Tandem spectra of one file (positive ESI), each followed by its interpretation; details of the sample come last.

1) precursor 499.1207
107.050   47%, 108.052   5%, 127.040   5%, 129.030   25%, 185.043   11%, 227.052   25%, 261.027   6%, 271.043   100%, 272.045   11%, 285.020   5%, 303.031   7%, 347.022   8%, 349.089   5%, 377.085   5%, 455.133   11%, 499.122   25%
Ion C23H24NaO11+, likely [M+Na]+ of C23H24O11; structure open. (p = 0.96). It comes off at 296 s.
Possible structures for C23H24O11 [M+Na]+ (probability): O=C(O)CC(=O)OCC1OC(Oc2ccccc2COC(=O)c2ccccc2)C(O)C(O)C1O (in silico): 20%; other: 80%
Fragment ions: 499.122 C23H24NaO11+ (precursor); 455.133 C22H24NaO9+ (loss of CO2); 377.085 C16H18NaO9+; 271.043 C9H12NaO8+; 227.052 C8H12NaO6+; 185.043 C6H10NaO5+; 129.030 C7H6NaO+; 127.040 C6H7O3+; 107.050 C7H7O+

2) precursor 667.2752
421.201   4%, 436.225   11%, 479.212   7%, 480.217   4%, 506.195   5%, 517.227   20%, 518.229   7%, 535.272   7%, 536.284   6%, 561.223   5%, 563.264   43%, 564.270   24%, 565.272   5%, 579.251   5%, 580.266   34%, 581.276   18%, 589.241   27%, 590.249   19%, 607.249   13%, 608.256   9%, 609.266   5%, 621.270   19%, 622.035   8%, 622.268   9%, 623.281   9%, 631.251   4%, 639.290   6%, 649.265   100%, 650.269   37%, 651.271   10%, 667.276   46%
Ion C37H39N4O8+, likely [M+H]+ of C37H38N4O8; structure open. Class: Tetrapyrroles and derivatives. (p = 0.96). It comes off at 528 s.
Possible structures for C37H38N4O8 [M+H]+ (probability): C=CC1=C(C)C2=NC1=CC1=NC(=C(CC)C1=CO)C=C1N=C3C(=C1C)C(=O)OC(O)(C(=O)OC)C3=C1NC(=C2)C(C)C1CCC(=O)OCC: 13%; other: 87%
Fragment ions: 667.276 C37H39N4O8+ (precursor); 649.265 C37H37N4O7+ (loss of H2O); 621.270 C36H37N4O6+ (loss of CH2O2); 590.249 C32H36N3O8+ (loss of C5H3N); 589.241 C32H35N3O8+•; 581.276 C34H37N4O5+ (loss of C3H2O3); 579.251 C35H35N2O6+ (loss of C2H4N2O2); 561.223 C31H33N2O8+; 517.227 C34H31NO4+•; 479.212 C34H27N2O+; 421.201 C26H29O5+

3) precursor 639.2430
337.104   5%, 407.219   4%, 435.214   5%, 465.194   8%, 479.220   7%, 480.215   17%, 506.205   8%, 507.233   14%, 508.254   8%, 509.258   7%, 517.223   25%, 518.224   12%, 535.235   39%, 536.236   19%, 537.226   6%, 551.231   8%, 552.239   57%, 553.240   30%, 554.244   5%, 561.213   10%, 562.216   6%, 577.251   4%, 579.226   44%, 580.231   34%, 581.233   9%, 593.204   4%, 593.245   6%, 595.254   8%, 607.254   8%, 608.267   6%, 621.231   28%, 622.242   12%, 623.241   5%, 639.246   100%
Ion C35H35N4O8+, likely [M+H]+ of C35H34N4O8; structure open. Class: Tetrapyrroles and derivatives. (p = 0.94). It comes off at 474 s.
Fragment ions: 639.246 C35H35N4O8+ (precursor); 622.242 C35H34N4O7+•; 595.254 C34H35N4O6+ (loss of CO2); 593.204 C33H29N4O7+ (loss of C2H6O); 580.231 C33H32N4O6+•; 579.226 C33H31N4O6+ (loss of C2H4O2); 561.213 C33H29N4O5+ (loss of C2H6O3); 552.239 C34H34NO6+ (loss of CHN3O2); 551.231 C32H31N4O5+ (loss of C3H4O3); 509.258 C33H35NO4+•; 506.205 C28H30N2O7+•; 479.220 C27H31N2O6+; 465.194 C28H25N4O3+; 337.104 C15H17N2O7+

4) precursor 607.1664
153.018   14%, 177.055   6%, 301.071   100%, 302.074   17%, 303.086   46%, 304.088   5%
Ion formula C28H31O15+; adduct and structure open. (p = 0.96). It comes off at 283 s.
Fragment ions: 303.086 C16H15O6+; 301.071 C16H13O6+; 177.055 C10H9O3+; 153.018 C7H5O4+

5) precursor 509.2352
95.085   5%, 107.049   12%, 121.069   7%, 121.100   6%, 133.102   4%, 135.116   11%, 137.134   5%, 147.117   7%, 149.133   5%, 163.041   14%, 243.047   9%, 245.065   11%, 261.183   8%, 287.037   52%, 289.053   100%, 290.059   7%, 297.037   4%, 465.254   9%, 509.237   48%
Ion C24H38NaO10+, likely [M+Na]+ of C24H38O10; structure open. (p = 0.90). It comes off at 304 s.
Fragment ions: 509.237 C24H38NaO10+ (precursor); 289.053 C9H14NaO9+; 261.183 C15H26NaO2+; 245.065 C8H14NaO7+; 243.047 C8H12NaO7+; 149.133 C11H17+; 147.117 C11H15+; 137.134 C10H17+; 133.102 C10H13+; 107.049 C7H7O+; 95.085 C7H11+

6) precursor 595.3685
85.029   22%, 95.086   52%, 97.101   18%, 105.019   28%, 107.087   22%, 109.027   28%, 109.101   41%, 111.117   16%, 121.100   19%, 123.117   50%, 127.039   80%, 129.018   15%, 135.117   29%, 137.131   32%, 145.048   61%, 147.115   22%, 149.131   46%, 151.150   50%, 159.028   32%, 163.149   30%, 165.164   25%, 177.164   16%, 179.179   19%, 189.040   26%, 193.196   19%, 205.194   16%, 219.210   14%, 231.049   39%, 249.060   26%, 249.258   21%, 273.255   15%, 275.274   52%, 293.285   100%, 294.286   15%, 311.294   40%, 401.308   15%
Ion C29H55O12+, likely [M+H]+ of C29H54O12; structure open. (p = 0.93). It comes off at 306 s.
Fragment ions: 311.294 C20H39O2+; 293.285 C20H37O+; 275.274 C20H35+; 249.258 C18H33+; 249.060 C9H13O8+; 231.049 C9H11O7+; 193.196 C14H25+; 189.040 C7H9O6+; 179.179 C13H23+; 177.164 C13H21+; 165.164 C12H21+; 163.149 C12H19+; 159.028 C6H7O5+; 135.117 C10H15+; 129.018 C5H5O4+; 127.039 C6H7O3+; 123.117 C9H15+; 111.117 C8H15+; 109.101 C8H13+; 105.019 C3H5O4+; 97.101 C7H13+; 95.086 C7H11+; 85.029 C4H5O2+

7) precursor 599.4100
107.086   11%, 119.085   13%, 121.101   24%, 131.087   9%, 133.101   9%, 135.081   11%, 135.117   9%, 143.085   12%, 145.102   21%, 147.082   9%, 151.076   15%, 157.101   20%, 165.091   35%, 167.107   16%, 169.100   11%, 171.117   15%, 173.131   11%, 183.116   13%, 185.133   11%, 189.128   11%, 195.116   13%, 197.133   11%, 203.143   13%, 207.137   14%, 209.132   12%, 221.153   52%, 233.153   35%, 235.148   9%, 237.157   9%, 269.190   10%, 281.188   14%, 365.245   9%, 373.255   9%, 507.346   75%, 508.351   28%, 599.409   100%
Ion formula C40H55O4+; adduct and structure open. (p = 0.95). It comes off at 412 s.
Fragment ions: 599.409 C40H55O4+ (precursor); 507.346 C33H47O4+ (loss of C7H8); 373.255 C27H33O+; 269.190 C19H25O+; 235.148 C18H19+; 221.153 C14H21O2+; 209.132 C16H17+; 203.143 C14H19O+; 197.133 C15H17+; 189.128 C13H17O+; 185.133 C14H17+; 171.117 C13H15+; 167.107 C10H15O2+; 165.091 C10H13O2+; 157.101 C12H13+; 151.076 C9H11O2+; 145.102 C11H13+; 143.085 C11H11+; 135.117 C10H15+; 135.081 C9H11O+; 133.101 C10H13+; 121.101 C9H13+; 119.085 C9H11+; 107.086 C8H11+

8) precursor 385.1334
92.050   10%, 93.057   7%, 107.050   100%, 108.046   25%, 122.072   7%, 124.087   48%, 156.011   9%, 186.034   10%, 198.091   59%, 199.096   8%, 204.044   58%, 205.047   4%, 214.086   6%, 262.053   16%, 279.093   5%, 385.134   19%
Ion C19H21N4O3S+, likely [M+H]+ of C19H20N4O3S; structure open. Class: Benzene and substituted derivatives. (p = 0.98). It comes off at 289 s.
Possible structures for C19H20N4O3S [M+H]+ (probability): Cc1cc(C)nc(NS(=O)(=O)c2ccc(NCc3ccccc3O)cc2)n1: 39%; Cc1cc(C)nc(NS(=O)(=O)c2ccc(NCc3ccc(O)cc3)cc2)n1 (in silico): 5%; other: 56%
Fragment ions: 385.134 C19H21N4O3S+ (precursor); 156.011 C6H6NO2S+; 124.087 C6H10N3+; 122.072 C6H8N3+; 107.050 C7H7O+; 92.050 C6H6N+

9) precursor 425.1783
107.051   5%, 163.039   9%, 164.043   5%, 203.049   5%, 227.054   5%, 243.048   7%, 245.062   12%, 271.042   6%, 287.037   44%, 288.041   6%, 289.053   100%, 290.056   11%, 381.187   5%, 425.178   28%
Ion C19H30NaO9+, likely [M+Na]+ of C19H30O9; structure open. (p = 0.96). It comes off at 300 s.
Possible structures for C19H30O9 [M+Na]+ (probability): C=CC(C)(CCC=C(C)C)OC1OC(COC(=O)CC(=O)O)C(O)C(O)C1O: 49%; CC(C)=CCCC(C)=CCOC1OC(COC(=O)CC(=O)O)C(O)C(O)C1O: 18%; other: 33%
Fragment ions: 425.178 C19H30NaO9+ (precursor); 289.053 C9H14NaO9+; 287.037 C9H12NaO9+; 243.048 C8H12NaO7+; 163.039 C9H7O3+

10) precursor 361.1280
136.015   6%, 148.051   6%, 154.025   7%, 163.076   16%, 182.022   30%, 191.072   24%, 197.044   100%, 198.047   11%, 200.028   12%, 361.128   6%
Ion C19H21O7+, likely [M+H]+ of C19H20O7; structure open. (p = 1.00). It comes off at 354 s.
Possible structures for C19H20O7 [M+H]+ (probability): COc1ccc(C2CC(=O)c3c(cc(OC)c(OC)c3O)O2)cc1OC: 15%; COc1ccc(C2CC(=O)c3c(cc(OC)c(O)c3OC)O2)cc1OC: 4%; other: 81%
Fragment ions: 361.128 C19H21O7+ (precursor); 197.044 C9H9O5+; 182.022 C8H6O5+•; 163.076 C10H11O2+

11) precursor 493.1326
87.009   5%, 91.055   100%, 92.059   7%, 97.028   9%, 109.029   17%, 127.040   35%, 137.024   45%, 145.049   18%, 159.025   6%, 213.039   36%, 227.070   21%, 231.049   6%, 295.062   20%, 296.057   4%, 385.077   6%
Ion formula C23H25O12+; adduct and structure open. (p = 0.99). It comes off at 291 s.
Fragment ions: 385.077 C16H17O11+; 295.062 C17H11O5+; 213.039 C9H9O6+; 137.024 C7H5O3+; 127.040 C6H7O3+; 109.029 C6H5O2+; 91.055 C7H7+; 87.009 C3H3O3+

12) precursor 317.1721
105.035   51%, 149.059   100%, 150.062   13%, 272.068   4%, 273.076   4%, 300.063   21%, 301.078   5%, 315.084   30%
Ion C17H26NaO4+, likely [M+Na]+ of C17H26O4; structure open. This ion alone may not settle the call. (p = 0.92). It comes off at 346 s.
Fragment ions: 149.059 C9H9O2+; 105.035 C7H5O+

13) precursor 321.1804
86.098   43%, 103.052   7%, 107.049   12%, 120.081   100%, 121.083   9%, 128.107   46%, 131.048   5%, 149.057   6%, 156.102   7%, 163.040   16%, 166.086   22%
Ion C17H25N2O4+, likely [M+H]+ of C17H24N2O4; structure open. (p = 0.98). It comes off at 275 s.
Possible structures for C17H24N2O4 [M+H]+ (probability): CC(=O)NC(CC(C)C)C(=O)NC(Cc1ccccc1)C(=O)O: 20%; CCC(C)C(NC(C)=O)C(=O)NC(Cc1ccccc1)C(=O)O (in silico): 16%; other: 64%
Fragment ions: 166.086 C9H12NO2+; 163.040 C9H7O3+; 156.102 C8H14NO2+; 149.057 C4H9N2O4+; 128.107 C7H14NO+; 120.081 C8H10N+; 107.049 C7H7O+

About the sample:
Source given for the study: food metagenome
Mass spectrometer: maXis
Method: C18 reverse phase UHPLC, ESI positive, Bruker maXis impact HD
Material: Marjoram
Food category: food_source_plant
Setting: solid material, frozen
Extract: ethanol-water (19:1)
Project: GFOP - Food - Beverage - Data set 1
